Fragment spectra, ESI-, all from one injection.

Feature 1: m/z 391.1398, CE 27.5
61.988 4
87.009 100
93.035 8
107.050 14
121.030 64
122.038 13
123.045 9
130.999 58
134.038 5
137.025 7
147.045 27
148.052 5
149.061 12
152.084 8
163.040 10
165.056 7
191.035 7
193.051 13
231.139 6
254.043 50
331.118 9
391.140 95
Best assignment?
C20H23O8-; most likely C20H24O8 as [M-H]-. No structure assigned. (p = 0.99).
Annotated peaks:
  391.140 precursor
  254.043 C11H10O7-•
  231.139 C15H19O2- (C5H4O6 lost)
  193.051 C10H9O4- (C10H14O4 lost)
  191.035 C10H7O4-
  165.056 C9H9O3-
  163.040 C9H7O3-
  149.061 C9H9O2-
  147.045 C9H7O2-
  137.025 C7H5O3-
  130.999 C4H3O5-
  123.045 C7H7O2-
  122.038 C7H6O2-•
  121.030 C7H5O2-
  107.050 C7H7O-
  93.035 C6H5O-
  87.009 C3H3O3-

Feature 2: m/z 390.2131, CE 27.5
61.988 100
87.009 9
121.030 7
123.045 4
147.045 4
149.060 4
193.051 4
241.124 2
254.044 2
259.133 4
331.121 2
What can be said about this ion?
Composition C18H32NO8-; not identified further. (p = 0.98).
Annotated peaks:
  149.060 C9H9O2-
  147.045 C9H7O2-
  123.045 C7H7O2-
  121.030 C7H5O2-
  87.009 C3H3O3-

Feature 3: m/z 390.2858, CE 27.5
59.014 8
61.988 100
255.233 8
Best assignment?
Best ion formula, uncertain: C20H40NO6-. (p = 0.54).
Annotated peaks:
  255.233 C16H31O2- (C4H9NO4 lost)
  59.014 C2H3O2-

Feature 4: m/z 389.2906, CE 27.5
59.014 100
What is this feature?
Composition C21H41O6-; not identified further. (p = 0.94).
Annotated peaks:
  59.014 C2H3O2-

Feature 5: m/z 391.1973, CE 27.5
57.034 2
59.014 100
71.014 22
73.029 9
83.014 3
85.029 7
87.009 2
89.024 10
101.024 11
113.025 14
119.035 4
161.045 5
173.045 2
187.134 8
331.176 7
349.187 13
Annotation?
C18H31O9-; most likely C18H32O9 as [M-H]-. No structure assigned. Class: Prenol lipids. (p = 0.96).
Annotated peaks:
  349.187 C16H29O8- (C2H2O lost)
  331.176 C16H27O7- (C2H4O2 lost)
  187.134 C10H19O3-
  161.045 C6H9O5-
  119.035 C4H7O4-
  113.025 C5H5O3-
  101.024 C4H5O3-
  89.024 C3H5O3-
  85.029 C4H5O2-
  73.029 C3H5O2-
  71.014 C3H3O2-
  59.014 C2H3O2-

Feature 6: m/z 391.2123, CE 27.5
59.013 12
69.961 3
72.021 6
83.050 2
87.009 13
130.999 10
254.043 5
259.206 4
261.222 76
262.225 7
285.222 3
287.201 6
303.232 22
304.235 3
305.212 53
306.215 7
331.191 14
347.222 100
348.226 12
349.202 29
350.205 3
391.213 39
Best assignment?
Composition C22H31O6-; not identified further. Class: Prenol lipids. (p = 1.00).
Annotated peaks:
  391.213 precursor
  349.202 C20H29O5- (C2H2O lost)
  347.222 C21H31O4- (CO2 lost)
  331.191 C20H27O4- (C2H4O2 lost)
  305.212 C19H29O3- (C3H2O3 lost)
  303.232 C20H31O2- (C2O4 lost)
  261.222 C18H29O- (C4H2O5 lost)
  259.206 C18H27O- (C4H4O5 lost)
  130.999 C4H3O5-
  87.009 C3H3O3-
  59.013 C2H3O2-

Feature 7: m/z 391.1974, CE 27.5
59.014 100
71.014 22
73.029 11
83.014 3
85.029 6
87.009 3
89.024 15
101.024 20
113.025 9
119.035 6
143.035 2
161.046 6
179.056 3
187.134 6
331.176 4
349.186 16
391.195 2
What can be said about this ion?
C18H31O9-; most likely C18H32O9 as [M-H]-. No structure assigned. Class: Prenol lipids. (p = 0.96).
Annotated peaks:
  391.195 precursor
  349.186 C16H29O8- (C2H2O lost)
  187.134 C10H19O3-
  161.046 C6H9O5-
  119.035 C4H7O4-
  113.025 C5H5O3-
  101.024 C4H5O3-
  89.024 C3H5O3-
  85.029 C4H5O2-
  73.029 C3H5O2-
  71.014 C3H3O2-
  59.014 C2H3O2-

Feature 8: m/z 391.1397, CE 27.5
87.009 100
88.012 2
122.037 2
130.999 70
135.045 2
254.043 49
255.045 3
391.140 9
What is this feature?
C20H23O8-; most likely C20H24O8 as [M-H]-. No structure assigned. (p = 0.97).
Annotated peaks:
  391.140 precursor
  254.043 C11H10O7-•
  130.999 C4H3O5-
  87.009 C3H3O3-
